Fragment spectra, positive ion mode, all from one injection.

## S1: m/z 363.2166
- MAJOR, > 33 %: 121.0649 [C8H9O+]	123.0805 [C8H11O+]	281.1897 [C20H25O+]	299.1996	309.1843	345.2061 [C21H29O4+]	363.2159 [precursor]
- MODERATE, 8–33 %: 97.0652 [C6H9O+]	159.1168 [C12H15+]	327.1952 [C21H27O3+]
ID: C21H31O5+; most likely C21H30O5 as [M+H]+. No structure assigned. Class: Steroids and steroid derivatives. It comes off at 4.1 min.
Candidates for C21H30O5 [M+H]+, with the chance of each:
Hydrocortisone, CC12CCC(=O)C=C1CCC1C2C(O)CC2(C)C1CCC2(O)C(=O)CO: 13%
6-Hydroxycorticosterone, CC12CCC(=O)C=C1C(O)CC1C2C(O)CC2(C)C(C(=O)CO)CCC12: 7%
CC12CCC(=O)C=C1CCC1C2C(O)CC2(C=O)C(C(O)CO)CCC12: 6%
CC12CCC(=O)C=C1CCC1C2C(O)CC2(C)C(C(=O)C(O)O)CCC12: 5%
none of these: 69%

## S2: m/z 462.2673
- MAJOR, > 33 %: 126.0220 [C2H8NO3S+]	209.1324 [C16H17+]	227.1431 [C16H19O+]	319.2418 [C24H31+]	337.2522 [C24H33O+]	462.2669 [precursor]
- MODERATE, 8–33 %: 159.1167 [C12H15+]	199.1480 [C15H19+]	208.0637 [C7H14NO4S+]	213.1636 [C16H21+]
ID: Best ion formula, uncertain: C26H40NO4S+. It comes off at 4.1 min.

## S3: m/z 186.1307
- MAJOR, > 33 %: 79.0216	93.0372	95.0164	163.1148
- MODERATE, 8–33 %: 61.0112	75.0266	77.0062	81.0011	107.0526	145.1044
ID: Unknown. It comes off at 4.1 min.

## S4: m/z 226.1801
- MAJOR, > 33 %: 163.1481 [C12H19+]	180.1747 [C12H22N+]	226.1800 [precursor]
- MODERATE, 8–33 %: 69.0706 [C5H9+]	81.0705 [C6H9+]	83.0861 [C6H11+]	95.0860 [C7H11+]	97.1016 [C7H13+]	107.0860 [C8H11+]	121.1013 [C9H13+]
ID: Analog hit: FA 13:1;O2 | [M+H-H2O]+ | delta -0.9840 | +HN -O. Ion formula C13H24NO2+. Most simply O replaced by NH (such as acid to amide), position undetermined. The formula is firmer than the structure. It comes off at 4.3 min.

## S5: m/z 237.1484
- MAJOR, > 33 %: 181.0859 [C10H13O3+]	237.1484 [precursor]
- MODERATE, 8–33 %: 107.0858 [C8H11+]	135.0806 [C9H11O+]	159.1168 [C12H15+]	177.1273 [C12H17O+]	191.1428 [C13H19O+]	219.1377 [C14H19O2+]
- MINOR, ≤ 8 %: 101.0239	173.1325 [C13H17+]
ID: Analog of Terrecyclic Acid (C=C1C(=O)CC2C3CCC(C(=O)O)C12CC3(C)C); mass difference -12.0000, -C. That gives C14H20O3 ([M+H]+). The link is tentative. It comes off at 4.4 min.

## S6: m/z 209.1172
- MAJOR, > 33 %: 139.0389 [C7H7O3+]	153.0545 [C8H9O3+]	209.1171 [precursor]
- MODERATE, 8–33 %: 57.0707 [C4H9+]	135.0441 [C8H7O2+]
- MINOR, ≤ 8 %: 84.9602	121.0289 [C7H5O2+]	135.0803	150.0663	191.1067 [C12H15O2+]
ID: The ion is C12H17O3+. It comes off at 4.5 min.

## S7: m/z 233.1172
- MAJOR, > 33 %: 149.0597 [C9H9O2+]	205.1223 [C13H17O2+]
- MODERATE, 8–33 %: 121.0286 [C7H5O2+]	233.1170 [precursor]
- MINOR, ≤ 8 %: 69.0341 [C4H5O+]	177.0912
ID: The ion is C14H17O3+. Class: Organooxygen compounds. It comes off at 4.6 min.

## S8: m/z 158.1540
- MAJOR, > 33 %: 102.0917 [C5H12NO+]	158.1539 [precursor]
- MODERATE, 8–33 %: 57.0707 [C4H9+]
- MINOR, ≤ 8 %: 74.0605	97.0079	116.1072	125.0030
ID: C9H20NO+; most likely C9H19NO as [M+H]+. No structure assigned. It comes off at 4.6 min.

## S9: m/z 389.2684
- MAJOR, > 33 %: 317.2259 [C24H29+]	335.2366 [C24H31O+]	353.2475 [C24H33O2+]	371.2576 [C24H35O3+]
- MODERATE, 8–33 %: 95.0860 [C7H11+]	209.1321 [C16H17+]	245.1537 [C16H21O2+]	253.1585	271.1691 [C18H23O2+]	389.2701 [precursor]
ID: The ion is C24H37O4+. Class: Steroids and steroid derivatives. It comes off at 4.6 min.

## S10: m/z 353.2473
- MAJOR, > 33 %: 235.1480 [C18H19+]	253.1584 [C18H21O+]	271.1691 [C18H23O2+]	335.2368 [C24H31O+]	353.2473 [precursor]
- MODERATE, 8–33 %: 143.0855 [C11H11+]	225.1636 [C17H21+]	285.1847 [C19H25O2+]	297.1848 [C20H25O2+]	317.2261 [C24H29+]
ID: The ion is C24H33O2+. Class: Steroids and steroid derivatives. It comes off at 4.6 min.

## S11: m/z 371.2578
- MAJOR, > 33 %: 335.2368 [C24H31O+]	353.2473 [C24H33O2+]	371.2580 [precursor]
- MODERATE, 8–33 %: 95.0860 [C7H11+]	157.1008 [C12H13+]	197.1326 [C15H17+]	209.1323 [C16H17+]	211.1478 [C16H19+]	227.1432 [C16H19O+]	317.2260 [C24H29+]
ID: The ion is C24H35O3+. Class: Steroids and steroid derivatives. It comes off at 4.6 min.

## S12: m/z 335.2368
- MAJOR, > 33 %: 209.1323 [C16H17+]	227.1428 [C16H19O+]	317.2264 [C24H29+]	335.2373 [precursor]
- MODERATE, 8–33 %: 95.0861 [C7H11+]	119.0856 [C9H11+]	223.1490 [C17H19+]	235.1480 [C18H19+]	253.1589 [C18H21O+]
- MINOR, ≤ 8 %: 211.1485 [C16H19+]
ID: Best ion formula, uncertain: C24H31O+. Possibly formed in the source. It comes off at 4.6 min.

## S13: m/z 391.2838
- MAJOR, > 33 %: 355.2629 [C24H35O2+]
- MODERATE, 8–33 %: 95.0861 [C7H11+]	145.1013 [C11H13+]	147.1169 [C11H15+]	159.1170 [C12H15+]	161.1325 [C12H17+]	199.1480 [C15H19+]	213.1638 [C16H21+]	309.2573 [C23H33+]	337.2519
ID: cholic acid, C24H40O5, [M+H-H2O]+, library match (level 2). SMILES CC(CCC(=O)O)C1CCC2C3C(O)CC4CC(O)CCC4(C)C3CC(O)C12C. Compound class: Lipids and lipid-like molecules > Steroids and steroid derivatives. It comes off at 4.9 min.

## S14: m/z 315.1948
- MAJOR, > 33 %: 163.0752 [C10H11O2+]	297.1844 [C20H25O2+]	315.1949 [precursor]
- MODERATE, 8–33 %: 93.0704 [C7H9+]	107.0860 [C8H11+]	133.1013 [C10H13+]	177.0909 [C11H13O2+]	251.0955	257.1530	269.1900 [C19H25O+]
ID: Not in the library, but it fragments like 3,8,12,16-tetramethyl-7,18-dioxatricyclo[13.3.0.06,8]octadeca-2,11,15-trien-17-one (CC1=CCCC2(C)OC2CCC(C)=CC2OC(=O)C(C)=C2CC1) offset by -2.0157 = -H2. Formula C20H26O3, [M+H]+. The formula is firmer than the structure. It comes off at 5.0 min.

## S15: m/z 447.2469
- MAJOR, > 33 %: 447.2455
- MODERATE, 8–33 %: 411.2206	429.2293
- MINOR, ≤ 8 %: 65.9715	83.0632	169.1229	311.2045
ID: Unknown. It comes off at 5.0 min.

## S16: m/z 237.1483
- MAJOR, > 33 %: 195.1380 [C12H19O2+]	237.1484 [precursor]
- MODERATE, 8–33 %: 135.0805 [C9H11O+]	191.1428 [C13H19O+]
- MINOR, ≤ 8 %: 71.0862 [C5H11+]	81.0705 [C6H9+]	93.0703 [C7H9+]	95.0861 [C7H11+]	181.0858 [C10H13O3+]	193.1595 [C13H21O+]
ID: The ion is C14H21O3+. It comes off at 5.0 min.

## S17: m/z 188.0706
- MAJOR, > 33 %: 142.0651 [C10H8N+]	160.0756 [C10H10NO+]
- MODERATE, 8–33 %: 188.0705 [precursor]
- MINOR, ≤ 8 %: 115.0547	118.0656	132.0810 [C9H10N+]	143.0733	144.0807 [C10H10N+]	146.0600
ID: The ion is C11H10NO2+. It comes off at 5.1 min.

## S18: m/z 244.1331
- MAJOR, > 33 %: 69.0706 [C5H9+]	188.0706 [C11H10NO2+]
- MODERATE, 8–33 %: 130.0651 [C9H8N+]	160.0756 [C10H10NO+]	176.0707 [C10H10NO2+]	244.1337 [precursor]
- MINOR, ≤ 8 %: 78.8992	142.0651 [C10H8N+]	198.1275 [C14H16N+]	234.1531
ID: C15H18NO2+; most likely C15H17NO2 as [M+H]+. No structure assigned. Class: Indoles and derivatives. It comes off at 5.1 min.
Candidates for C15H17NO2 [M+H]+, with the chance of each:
Monaprenylindole A, CC(C)=CCc1ccc2c(CC(=O)O)c[nH]c2c1: 10%
CC(C)=CCOC(=O)Cc1c[nH]c2ccccc12 (in silico): 6%
none of these: 84%

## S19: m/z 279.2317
- MAJOR, > 33 %: 67.0549 [C5H7+]	71.0862 [C5H11+]	81.0705 [C6H9+]	85.1018 [C6H13+]	95.0860 [C7H11+]	109.1016 [C8H13+]	113.0963 [C7H13O+]	279.2318 [precursor]
- MODERATE, 8–33 %: 99.0809 [C6H11O+]	147.1167 [C11H15+]
ID: The ion is C18H31O2+. Class: Fatty Acyls. It comes off at 5.6 min.

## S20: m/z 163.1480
- MAJOR, > 33 %: 81.0704 [C6H9+]	93.0703 [C7H9+]	95.0859 [C7H11+]	107.0859 [C8H11+]	121.1013 [C9H13+]	163.1480 [precursor]
- MODERATE, 8–33 %: 67.0549 [C5H7+]	79.0548 [C6H7+]
- MINOR, ≤ 8 %: 83.0861 [C6H11+]	135.1168 [C10H15+]
ID: The ion is C12H19+. It comes off at 5.6 min.

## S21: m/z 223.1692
- MAJOR, > 33 %: 81.0704 [C6H9+]	93.0703 [C7H9+]	95.0860 [C7H11+]	107.0859 [C8H11+]	109.1015 [C8H13+]	121.1014 [C9H13+]	163.1480 [C12H19+]	223.1691 [precursor]
- MODERATE, 8–33 %: 79.0548 [C6H7+]	205.1586 [C14H21O+]
ID: The ion is C14H23O2+. It comes off at 5.6 min.

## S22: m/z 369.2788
- MAJOR, > 33 %: 369.2789 [precursor]
- MODERATE, 8–33 %: 107.0860 [C8H11+]	115.0755 [C6H11O2+]	145.1011 [C11H13+]	159.1171 [C12H15+]	199.1479 [C15H19+]	213.1636 [C16H21+]	227.1428 [C16H19O+]	319.2412	337.2535 [C24H33O+]
ID: The ion is C25H37O2+. Class: Steroids and steroid derivatives. It comes off at 5.7 min.

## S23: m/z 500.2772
- MAJOR, > 33 %: 62.0608 [C2H8NO+]	67.0550 [C5H7+]	79.0548 [C6H7+]	91.0548 [C7H7+]	93.0704 [C7H9+]	131.0856 [C10H11+]	359.2579 [C23H35O3+]
- MODERATE, 8–33 %: 81.0704 [C6H9+]	95.0860 [C7H11+]	119.0858 [C9H11+]
ID: LPE 20:5, C25H42NO7P, [M+H]+; lysophosphatidylethanolamine by its class-specific fragments. Double-bond position and branching are not determined. It comes off at 5.7 min.

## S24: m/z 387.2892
- MAJOR, > 33 %: 369.2790 [C25H37O2+]
- MODERATE, 8–33 %: 95.0862 [C7H11+]	159.1177 [C12H15+]	199.1490 [C15H19+]	213.1640 [C16H21+]	227.1435 [C16H19O+]	227.1804 [C17H23+]	319.2440	337.2529 [C24H33O+]	387.2896 [precursor]
ID: The ion is C25H39O3+. Class: Steroids and steroid derivatives. It comes off at 5.7 min.

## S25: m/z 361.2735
- MAJOR, > 33 %: 67.0550 [C5H7+]	79.0549 [C6H7+]	81.0705 [C6H9+]	91.0548 [C7H7+]	93.0703 [C7H9+]	95.0860 [C7H11+]	105.0704 [C8H9+]	119.0857 [C9H11+]	133.1016 [C10H13+]	361.2739 [precursor]
ID: The ion is C23H37O3+. It comes off at 5.8 min.

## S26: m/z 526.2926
- MAJOR, > 33 %: 385.2736 [C25H37O3+]
- MODERATE, 8–33 %: 67.0549 [C5H7+]	79.0548 [C6H7+]	81.0705 [C6H9+]	91.0547 [C7H7+]	93.0704 [C7H9+]	95.0860 [C7H11+]	105.0702 [C8H9+]	119.0858 [C9H11+]	131.0856 [C10H11+]
ID: Level 3: LPE 22:6 | C27H44NO7P | [M+H]+. It comes off at 5.9 min.

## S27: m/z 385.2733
- MAJOR, > 33 %: 67.0550 [C5H7+]	79.0548 [C6H7+]	81.0705 [C6H9+]	91.0547 [C7H7+]	93.0704 [C7H9+]	95.0860 [C7H11+]	105.0703 [C8H9+]	119.0858 [C9H11+]	131.0857 [C10H11+]	385.2744 [precursor]
ID: The ion is C25H37O3+. Possibly formed in the source. It comes off at 5.9 min.

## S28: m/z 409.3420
- MAJOR, > 33 %: 84.0813 [C5H10N+]
- MODERATE, 8–33 %: 130.0864 [C6H12NO2+]	346.3100 [C23H40NO+]	409.3425 [precursor]
- MINOR, ≤ 8 %: 89.0605	129.1026	147.1128 [C6H15N2O2+]
ID: C24H45N2O3+; most likely C24H44N2O3 as [M+H]+. No structure assigned. Class: Carboxylic acids and derivatives. It comes off at 5.9 min.

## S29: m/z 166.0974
- MAJOR, > 33 %: 124.0871 [C6H10N3+]
- MODERATE, 8–33 %: 142.9670	166.0974 [precursor]
- MINOR, ≤ 8 %: 83.9304	84.0449 [C4H6NO+]	102.0223	125.0712 [C6H9N2O+]	125.0822	148.0868	149.0709
ID: C8H12N3O+; most likely C8H11N3O as [M+H]+. No structure assigned. It comes off at 5.9 min.

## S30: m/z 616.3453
- MAJOR, > 33 %: 313.2734 [C19H37O3+]
- MODERATE, 8–33 %: 106.0656 [C7H8N+]	122.0601 [C7H8NO+]	140.0706 [C7H10NO2+]	152.0705 [C8H10NO2+]	188.0916 [C8H14NO4+]	220.0368 [C7H11NO5P+]	514.2924 [C26H45NO7P+]	532.3028 [C26H47NO8P+]
- MINOR, ≤ 8 %: 71.0862 [C5H11+]
ID: C27H55NO12P+; most likely C27H54NO12P as [M+H]+. No structure assigned. Class: Glycerophospholipids. It comes off at 6.0 min.
Candidates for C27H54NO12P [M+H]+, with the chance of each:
CCCCCCCCCCCCCCCC(=O)OCC(O)COP(=O)(O)OCCNCC1(O)OCC(O)C(O)C1O: 24%
CCCCCCCCCCCCCCCC(=O)OC(CO)COP(=O)(O)OCCNCC1(O)OCC(O)C(O)C1O: 9%
none of these: 67%

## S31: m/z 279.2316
- MAJOR, > 33 %: 67.0549 [C5H7+]	81.0704 [C6H9+]	95.0860 [C7H11+]	109.1015 [C8H13+]	279.2316 [precursor]
- MODERATE, 8–33 %: 69.0705 [C5H9+]	107.0859 [C8H11+]	121.1012 [C9H13+]	123.1171 [C9H15+]	149.0234
ID: The ion is C18H31O2+. Class: Fatty Acyls. It comes off at 6.1 min.

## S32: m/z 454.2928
- MAJOR, > 33 %: 313.2736 [C19H37O3+]
- MODERATE, 8–33 %: 57.0707 [C4H9+]	71.0863 [C5H11+]	85.1017 [C6H13+]
- MINOR, ≤ 8 %: 57.0343 [C3H5O+]	81.0705 [C6H9+]	83.0862 [C6H11+]	95.0860 [C7H11+]	109.1013 [C8H13+]	257.2475 [C16H33O2+]
ID: Lipid: LPE 16:0 (C21H44NO7P, [M+H]+). It comes off at 6.1 min.

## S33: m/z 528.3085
- MAJOR, > 33 %: 62.0608 [C2H8NO+]	387.2890 [C25H39O3+]
- MODERATE, 8–33 %: 67.0549 [C5H7+]	79.0547 [C6H7+]	81.0704 [C6H9+]	91.0548 [C7H7+]	93.0702 [C7H9+]	95.0859 [C7H11+]	98.9847 [H4O4P+]	356.2949 [C24H38NO+]
ID: Lipid: LPE 22:5 (C27H46NO7P, [M+H]+). It comes off at 6.2 min.

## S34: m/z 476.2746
- MAJOR, > 33 %: 313.2736 [C19H37O3+]	433.2325 [C19H39NaO7P+]
- MODERATE, 8–33 %: 120.9664	195.0034 [C3H9NaO6P+]	415.2222 [C19H37NaO6P+]	476.2751 [precursor]
- MINOR, ≤ 8 %: 145.9978 [C2H6NNaO3P+]	164.0081 [C2H8NNaO4P+]	176.9930 [C3H7NaO5P+]	353.2662 [C19H38NaO4+]
ID: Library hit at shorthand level: LPE 16:0 | C21H44NO7P | [M+Na]+. The spectrum gives chain length, not branching or attachment site. Belongs to lysophosphatidylethanolamine. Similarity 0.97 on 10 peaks. It comes off at 6.2 min.

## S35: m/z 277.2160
- MAJOR, > 33 %: 93.0703 [C7H9+]	121.1014 [C9H13+]	135.1169 [C10H15+]	277.2161 [precursor]
- MODERATE, 8–33 %: 67.0549 [C5H7+]	79.0548 [C6H7+]	81.0704 [C6H9+]	95.0860 [C7H11+]	107.0859 [C8H11+]	149.1326 [C11H17+]
ID: The ion is C18H29O2+. It comes off at 6.2 min.

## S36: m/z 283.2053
- MAJOR, > 33 %: 223.1481 [C17H19+]	265.1950 [C20H25+]	283.2055 [precursor]
- MODERATE, 8–33 %: 171.1168 [C13H15+]	181.1009 [C14H13+]	183.1169 [C14H15+]	197.1324 [C15H17+]	199.1480 [C15H19+]	209.1323 [C16H17+]	237.1635 [C18H21+]
ID: The ion is C20H27O+. It comes off at 6.2 min.

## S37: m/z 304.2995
- MAJOR, > 33 %: 91.0547 [C7H7+]	304.2997 [precursor]
- MODERATE, 8–33 %: 58.0659 [C3H8N+]	212.2372 [C14H30N+]
- MINOR, ≤ 8 %: 53.9049	106.0067	144.8537	278.8283	300.0170
ID: Benzododecinium, CCCCCCCCCCCC[N+](C)(C)Cc1ccccc1 or a close isomer (C21H38N, [M]+). Class: Benzene and substituted derivatives. It comes off at 6.2 min.
Candidates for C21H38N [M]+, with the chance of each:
Benzododecinium, CCCCCCCCCCCC[N+](C)(C)Cc1ccccc1: 97%
none of these: 3%

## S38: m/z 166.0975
- MAJOR, > 33 %: 124.0871 [C6H10N3+]	166.0974 [precursor]
- MODERATE, 8–33 %: 142.9669
- MINOR, ≤ 8 %: 83.0610	84.0450 [C4H6NO+]	102.0224	119.9510	125.0711 [C6H9N2O+]	125.0823	148.0867
ID: C8H12N3O+; most likely C8H11N3O as [M+H]+. No structure assigned. It comes off at 6.3 min.
Candidates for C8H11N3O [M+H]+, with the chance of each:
N-(2,5-dimethylpyrimidin-4-yl)acetamide, CC(=O)Nc1nc(C)ncc1C (in silico): 8%
N-(4,6-dimethylpyrimidin-2-yl)acetamide, CC(=O)Nc1nc(C)cc(C)n1: 4%
none of these: 88%

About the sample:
Sample origin: Mus musculus
Mass spectrometer: Q Exactive
Treatment: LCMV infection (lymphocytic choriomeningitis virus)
Extract: 80% methanol
Material: blood serum
Method: C18 RP UHPLC, Q Exactive, positive mode
Data set: Lab Serum Samples 11122019
Tags: Mouse, serum
